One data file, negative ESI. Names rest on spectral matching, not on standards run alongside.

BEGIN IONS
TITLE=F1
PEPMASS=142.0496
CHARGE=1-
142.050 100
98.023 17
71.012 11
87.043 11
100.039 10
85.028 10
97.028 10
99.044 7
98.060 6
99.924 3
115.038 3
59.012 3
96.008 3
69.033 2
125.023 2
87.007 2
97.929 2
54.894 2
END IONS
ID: Best ion formula, uncertain: C6H8NO3-. Confidence 0.89. RT = 37 s Energy setting: 30.
Peak assignments: 59.012 C2H3O2- (C4H5NO lost) | 69.033 C4H5O- (C2H3NO2 lost) | 71.012 C3H3O2- (C3H5NO lost) | 85.028 C4H5O2- (C2H3NO lost) | 87.007 C3H3O3- (C3H5N lost) | 87.043 C4H7O2- (C2HNO lost) | 96.008 C4H2NO2- (C2H6O lost) | 97.028 C5H5O2- (CH3NO lost) | 98.023 C4H4NO2- (C2H4O lost) | 98.060 C5H8NO- (CO2 lost) | 99.044 C5H7O2- (HNCO lost) | 100.039 C4H6NO2- (C2H2O lost) | 115.038 C5H7O3- (HCN lost) | 125.023 C6H5O3- (NH3 lost) | 142.050 C6H8NO3- (precursor)

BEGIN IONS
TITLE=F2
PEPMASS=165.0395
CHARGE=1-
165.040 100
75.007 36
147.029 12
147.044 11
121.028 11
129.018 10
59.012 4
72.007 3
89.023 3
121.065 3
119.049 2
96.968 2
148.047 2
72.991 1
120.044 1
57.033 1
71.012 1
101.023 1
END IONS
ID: Composition C5H9O6-; not identified further. Confidence 1.00. RT = 59 s Energy setting: 30.
Peak assignments: 59.012 C2H3O2- | 75.007 C2H3O3- (C3H6O3 lost) | 89.023 C3H5O3- (C2H4O3 lost) | 129.018 C5H5O4- (2 H2O lost) | 147.029 C5H7O5- (H2O lost) | 165.040 C5H9O6- (precursor)

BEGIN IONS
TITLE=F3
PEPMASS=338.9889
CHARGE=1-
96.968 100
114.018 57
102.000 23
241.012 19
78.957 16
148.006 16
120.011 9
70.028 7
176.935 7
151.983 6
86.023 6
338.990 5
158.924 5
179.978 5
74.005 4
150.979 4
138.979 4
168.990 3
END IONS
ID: Ion C6H13O12P2-, likely [M-H]- of C6H14O12P2; structure open. Confidence 0.98. RT = 66 s Energy setting: 30.
Peak assignments: 78.957 O3P- | 96.968 H2O4P- | 241.012 C6H10O8P- (H3PO4 lost)
Structure candidates for C6H14O12P2 [M-H]-, most likely first: 1,6-di-O-phosphono-fructose, O=C(COP(=O)(O)O)C(O)C(O)C(O)COP(=O)(O)O, p=23% | Fructose 2,6-bisphosphate, O=P(O)(O)OCC1OC(CO)(OP(=O)(O)O)C(O)C1O, p=16% | Fosfructose, O=P(O)(O)OCC1OC(O)(COP(=O)(O)O)C(O)C1O, p=14% | O=P(O)(O)OCC1OC(O)(CO)C(OP(=O)(O)O)C1O, p=11% | O=CC(O)(COP(=O)(O)O)C(O)C(O)COP(=O)(O)O, p=5% | something else, p=31%

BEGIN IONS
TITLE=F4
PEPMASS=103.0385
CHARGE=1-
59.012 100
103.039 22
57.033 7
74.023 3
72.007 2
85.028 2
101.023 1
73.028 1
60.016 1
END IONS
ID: Composition C4H7O3-; not identified further. Confidence 1.00. RT = 55 s Energy setting: 30.
Peak assignments: 57.033 C3H5O- (CH2O2 lost) | 59.012 C2H3O2- (C2H4O lost) | 103.039 C4H7O3- (precursor)

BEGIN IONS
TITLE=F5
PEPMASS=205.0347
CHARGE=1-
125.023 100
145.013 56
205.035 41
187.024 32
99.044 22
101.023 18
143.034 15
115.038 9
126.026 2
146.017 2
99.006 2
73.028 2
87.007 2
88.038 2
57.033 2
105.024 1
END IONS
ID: Composition C7H9O7-; not identified further. Class: Carboxylic acids and derivatives. Confidence 1.00. RT = 66 s Energy setting: 30.
Peak assignments: 99.044 C5H7O2- | 101.023 C4H5O3- | 115.038 C5H7O3- (C2H2O4 lost) | 125.023 C6H5O3- (CH4O4 lost) | 143.034 C6H7O4- (CH2O3 lost) | 145.013 C5H5O5- (C2H4O2 lost) | 187.024 C7H7O6- (H2O lost) | 205.035 C7H9O7- (precursor)

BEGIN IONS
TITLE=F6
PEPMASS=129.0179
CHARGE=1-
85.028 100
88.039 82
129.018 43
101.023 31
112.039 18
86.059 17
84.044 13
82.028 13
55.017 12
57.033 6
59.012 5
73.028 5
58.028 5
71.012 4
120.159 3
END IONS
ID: Composition C5H5O4-; not identified further. This ion alone may not settle the call. Confidence 0.91. RT = 62 s Energy setting: 30.
Peak assignments: 55.017 C3H3O- (C2H2O3 lost) | 57.033 C3H5O- (C2O3 lost) | 59.012 C2H3O2- (C3H2O2 lost) | 71.012 C3H3O2- (C2H2O2 lost) | 73.028 C3H5O2- (C2O2 lost) | 85.028 C4H5O2- (CO2 lost) | 101.023 C4H5O3- (CO lost) | 129.018 C5H5O4- (precursor)

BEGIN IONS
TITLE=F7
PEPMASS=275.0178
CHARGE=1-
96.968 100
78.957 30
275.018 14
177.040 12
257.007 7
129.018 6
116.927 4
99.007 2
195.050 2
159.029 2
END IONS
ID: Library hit: 6-phosphogluconic acid; C6H13O10P; [M-H]-; O=C(O)C(O)C(O)C(O)C(O)COP(=O)(O)O. RT = 68 s Energy setting: 30.
Peak assignments: 78.957 O3P- metaphosphate | 96.968 H2O4P- dihydrogen phosphate | 99.007 C4H3O3- | 129.018 C5H5O4- | 177.040 C6H9O6- (H3PO4 lost) | 257.007 C6H10O9P- (H2O lost)

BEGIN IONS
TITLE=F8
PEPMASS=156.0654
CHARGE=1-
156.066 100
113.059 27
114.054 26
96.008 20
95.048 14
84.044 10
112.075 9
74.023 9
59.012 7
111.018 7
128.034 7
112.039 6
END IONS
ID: Best ion formula, uncertain: C7H10NO3-. Confidence 0.79. RT = 41 s Energy setting: 30.
Peak assignments: 59.012 C2H3O2- (C5H7NO lost) | 74.023 C2H4NO2- (C5H6O lost) | 84.044 C4H6NO- (C3H4O2 lost) | 95.048 C6H7O- (CH3NO2 lost) | 96.008 C4H2NO2- (C3H8O lost) | 112.039 C5H6NO2- (C2H4O lost) | 112.075 C6H10NO- (CO2 lost) | 113.059 C6H9O2- (HNCO lost) | 114.054 C5H8NO2- (C2H2O lost) | 128.034 C5H6NO3- (C2H4 lost) | 156.066 C7H10NO3- (precursor)

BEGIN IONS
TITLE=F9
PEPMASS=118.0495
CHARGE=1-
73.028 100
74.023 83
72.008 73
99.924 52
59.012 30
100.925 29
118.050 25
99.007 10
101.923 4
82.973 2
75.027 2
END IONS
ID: Ion C4H8NO3-, likely [M-H]- of C4H9NO3; structure open. Confidence 0.91. RT = 56 s Energy setting: 30.
Peak assignments: 59.012 C2H3O2- (C2H5NO lost) | 72.008 C2H2NO2- (C2H6O lost) | 73.028 C3H5O2- (CH3NO lost) | 74.023 C2H4NO2- (C2H4O lost) | 118.050 C4H8NO3- (precursor)
Structure candidates for C4H9NO3 [M-H]-, most likely first: threonine, CC(O)C(N)C(=O)O, p=45% | O-methylserine, COCC(N)C(=O)O, p=15% | 1-nitrosobutane-2,3-diol, CC(O)C(O)CN=O, p=3% | something else, p=37%

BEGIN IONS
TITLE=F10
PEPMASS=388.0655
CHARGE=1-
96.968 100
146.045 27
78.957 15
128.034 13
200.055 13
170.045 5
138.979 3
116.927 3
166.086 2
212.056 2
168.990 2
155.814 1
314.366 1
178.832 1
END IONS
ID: Ion C11H19NO12P-, likely [M-H]- of C11H20NO12P; structure open. Confidence 0.96. RT = 69 s Energy setting: 30.
Peak assignments: 78.957 O3P- | 96.968 H2O4P- | 128.034 C5H6NO3- | 146.045 C5H8NO4- | 170.045 C7H8NO4- | 200.055 C8H10NO5-
Structure candidates for C11H20NO12P [M-H]-, most likely first: 5-N-Acetyl-9-O-phospho-neuraminic acid, CC(=O)NC1C(O)CC(O)(C(=O)O)OC1C(O)C(O)COP(=O)(O)O, p=23% | CC(=O)NC(C(O)CC(=O)C(=O)O)C(O)C(O)C(O)COP(=O)(O)O, p=5% | NC(CCC(=O)OC(C=O)C(O)C(O)C(O)COP(=O)(O)O)C(=O)O, p=4% | something else, p=68%

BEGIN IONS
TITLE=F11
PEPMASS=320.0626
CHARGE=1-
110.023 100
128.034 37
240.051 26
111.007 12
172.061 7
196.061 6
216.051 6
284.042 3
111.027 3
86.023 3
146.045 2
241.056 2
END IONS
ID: Ion C11H14NO10-, likely [M-H]- of C11H15NO10; structure open. Confidence 1.00. RT = 63 s Energy setting: 30.
Peak assignments: 110.023 C5H4NO2- | 111.007 C5H3O3- | 128.034 C5H6NO3- | 172.061 C7H10NO4- | 196.061 C9H10NO4- | 216.051 C8H10NO6- | 240.051 C10H10NO6- (CH4O4 lost)
Structure candidates for C11H15NO10 [M-H]-, most likely first: O=C(O)CCC(NC(=O)CC(O)(CC(=O)O)C(=O)O)C(=O)O, p=47% | O=C(O)CCC(NC(=O)C(O)(CC(=O)O)CC(=O)O)C(=O)O, p=30% | something else, p=23%

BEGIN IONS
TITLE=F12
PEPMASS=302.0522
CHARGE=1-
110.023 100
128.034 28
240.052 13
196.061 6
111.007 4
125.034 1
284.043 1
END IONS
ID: Ion C11H12NO9-, likely [M-H]- of C11H13NO9; structure open. Confidence 0.98. RT = 63 s Energy setting: 30.
Peak assignments: 110.023 C5H4NO2- | 111.007 C5H3O3- | 128.034 C5H6NO3- | 196.061 C9H10NO4- | 240.052 C10H10NO6- (CH2O3 lost)
Structure candidates for C11H13NO9 [M-H]-, most likely first: O=C(O)CCC(C(=O)O)N1C(=O)CC(O)(CC(=O)O)C1=O, p=12% | O=C(O)C=C(CC(=O)NC(CCC(=O)O)C(=O)O)C(=O)O (in silico), p=11% | something else, p=77%

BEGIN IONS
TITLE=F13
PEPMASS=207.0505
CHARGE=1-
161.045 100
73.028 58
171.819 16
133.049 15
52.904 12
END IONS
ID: Composition C7H11O7-; not identified further. Confidence 0.92. RT = 39 s Energy setting: 30.
Peak assignments: 73.028 C3H5O2- | 133.049 C5H9O4- (C2H2O3 lost) | 161.045 C6H9O5- (CH2O2 lost)

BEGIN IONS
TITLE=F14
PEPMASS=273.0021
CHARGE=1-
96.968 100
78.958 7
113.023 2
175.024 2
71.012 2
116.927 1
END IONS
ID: Ion C6H10O10P-, likely [M-H]- of C6H11O10P; structure open. Confidence 0.98. RT = 69 s Energy setting: 30.
Peak assignments: 78.958 O3P- | 96.968 H2O4P-
Structure candidates for C6H11O10P [M-H]-, most likely first: glucuronic acid 1-phosphate, O=C(O)C1OC(OP(=O)(O)O)C(O)C(O)C1O, p=12% | 6-phospho-2-dehydro-gluconate, O=C(O)C(=O)C(O)C(O)C(O)COP(=O)(O)O, p=10% | 2,3,4-trihydroxy-6-oxo-5-phosphonooxyhexanoic acid, O=CC(OP(=O)(O)O)C(O)C(O)C(O)C(=O)O, p=6% | 4,5,6-trihydroxy-2-oxo-3-phosphonooxyhexanoic acid, O=C(O)C(=O)C(OP(=O)(O)O)C(O)C(O)CO, p=4% | something else, p=68%

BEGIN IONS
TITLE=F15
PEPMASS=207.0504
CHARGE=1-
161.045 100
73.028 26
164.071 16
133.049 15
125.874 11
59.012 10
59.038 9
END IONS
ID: Composition C7H11O7-; not identified further. Confidence 1.00. RT = 62 s Energy setting: 30.
Peak assignments: 59.012 C2H3O2- | 73.028 C3H5O2- | 133.049 C5H9O4- (C2H2O3 lost) | 161.045 C6H9O5- (CH2O2 lost)

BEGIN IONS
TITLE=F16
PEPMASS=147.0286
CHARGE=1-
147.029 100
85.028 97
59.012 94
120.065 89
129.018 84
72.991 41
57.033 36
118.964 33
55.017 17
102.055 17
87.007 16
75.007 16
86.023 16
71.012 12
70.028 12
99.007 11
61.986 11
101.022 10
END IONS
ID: Composition C5H7O5-; not identified further. Confidence 1.00. RT = 63 s Energy setting: 30.
Peak assignments: 55.017 C3H3O- (C2H4O4 lost) | 57.033 C3H5O- (C2H2O4 lost) | 59.012 C2H3O2- (C3H4O3 lost) | 71.012 C3H3O2- (C2H4O3 lost) | 72.991 C2HO3- (C3H6O2 lost) | 75.007 C2H3O3- (C3H4O2 lost) | 85.028 C4H5O2- (CH2O3 lost) | 87.007 C3H3O3- (C2H4O2 lost) | 99.007 C4H3O3- (CH4O2 lost) | 101.022 C4H5O3- (CH2O2 lost) | 129.018 C5H5O4- (H2O lost) | 147.029 C5H7O5- (precursor)

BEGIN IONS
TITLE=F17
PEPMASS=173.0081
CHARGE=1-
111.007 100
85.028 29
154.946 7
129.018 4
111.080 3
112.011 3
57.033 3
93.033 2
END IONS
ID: Ion C6H5O6-, likely [M-H]- of C6H6O6; structure open. Confidence 0.95. RT = 68 s Energy setting: 30.
Peak assignments: 85.028 C4H5O2- (C2O4 lost) | 111.007 C5H3O3- (CH2O3 lost) | 129.018 C5H5O4- (CO2 lost)
Structure candidates, most likely first: Aconitic acid, O=C(O)C=C(CC(=O)O)C(=O)O as [M-H]-, p=30% | Citric acid, O=C(O)CC(O)(CC(=O)O)C(=O)O as [M-H-H2O]-, p=6% | 4-hydroxy-2,6-dioxooxane-4-carboxylic acid, O=C1CC(O)(C(=O)O)CC(=O)O1 as [M-H]- (in silico), p=4% | 3,4-dihydroxyhexa-2,4-dienedioic acid, O=C(O)C=C(O)C(O)=CC(=O)O as [M-H]-, p=4% | 5-oxooxolane-2,3-dicarboxylic acid, O=C1CC(C(=O)O)C(C(=O)O)O1 as [M-H]-, p=4% | something else, p=52%

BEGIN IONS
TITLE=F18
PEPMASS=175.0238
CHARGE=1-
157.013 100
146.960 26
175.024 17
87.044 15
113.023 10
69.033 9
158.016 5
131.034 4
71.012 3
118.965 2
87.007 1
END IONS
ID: [M-H]-, C6H8O6, O=C(O)CC(CC(=O)O)C(=O)O, Tricarballylic acid [level 2]. RT = 67 s Energy setting: 30.
Peak assignments: 69.033 C4H5O- | 71.012 C3H3O2- | 87.044 C4H7O2- (C2O4 lost) | 113.023 C5H5O3- (CH2O3 lost) | 131.034 C5H7O4- (CO2 lost) | 157.013 C6H5O5- (H2O lost) | 175.024 C6H7O6- (precursor)

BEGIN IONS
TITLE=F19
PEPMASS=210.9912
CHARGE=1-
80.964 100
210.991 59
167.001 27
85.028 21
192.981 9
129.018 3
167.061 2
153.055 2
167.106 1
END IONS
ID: Ion C5H7O7S-, likely [M-H]- of C5H8O7S; structure open. Confidence 0.99. RT = 68 s Energy setting: 30.
Peak assignments: 80.964 HO3S- | 85.028 C4H5O2- | 167.001 C4H7O5S- (CO2 lost) | 192.981 C5H5O6S- (H2O lost) | 210.991 C5H7O7S- (precursor)
Structure candidates for C5H8O7S [M-H]-, most likely first: 2-(sulfomethyl)butanedioic acid, O=C(O)CC(CS(=O)(=O)O)C(=O)O, p=7% | 3-sulfopentanedioic acid, O=C(O)CC(CC(=O)O)S(=O)(=O)O, p=6% | something else, p=87%

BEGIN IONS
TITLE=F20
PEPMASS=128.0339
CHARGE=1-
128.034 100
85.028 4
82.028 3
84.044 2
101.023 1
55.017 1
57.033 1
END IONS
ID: The ion is best explained as C5H6NO3-. RT = 57 s Energy setting: 30.
Peak assignments: 55.017 C3H3O- (C2H3NO2 lost) | 57.033 C3H5O- (C2HNO2 lost) | 82.028 C4H4NO- (CH2O2 lost) | 84.044 C4H6NO- (CO2 lost) | 85.028 C4H5O2- (HNCO lost) | 101.023 C4H5O3- (HCN lost) | 128.034 C5H6NO3- (precursor)

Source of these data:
Source: Mus musculus
MS platform: Thermo Q Exactive Orbitrap
Preparation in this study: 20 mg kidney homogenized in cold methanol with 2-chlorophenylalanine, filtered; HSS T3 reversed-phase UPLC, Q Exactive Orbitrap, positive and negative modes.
Strain: C57BL/6
Treatment: unilateral ischemia-reperfusion (UIR)
Material: kidney
Method: negative mode
Time: day 21 after surgery
Data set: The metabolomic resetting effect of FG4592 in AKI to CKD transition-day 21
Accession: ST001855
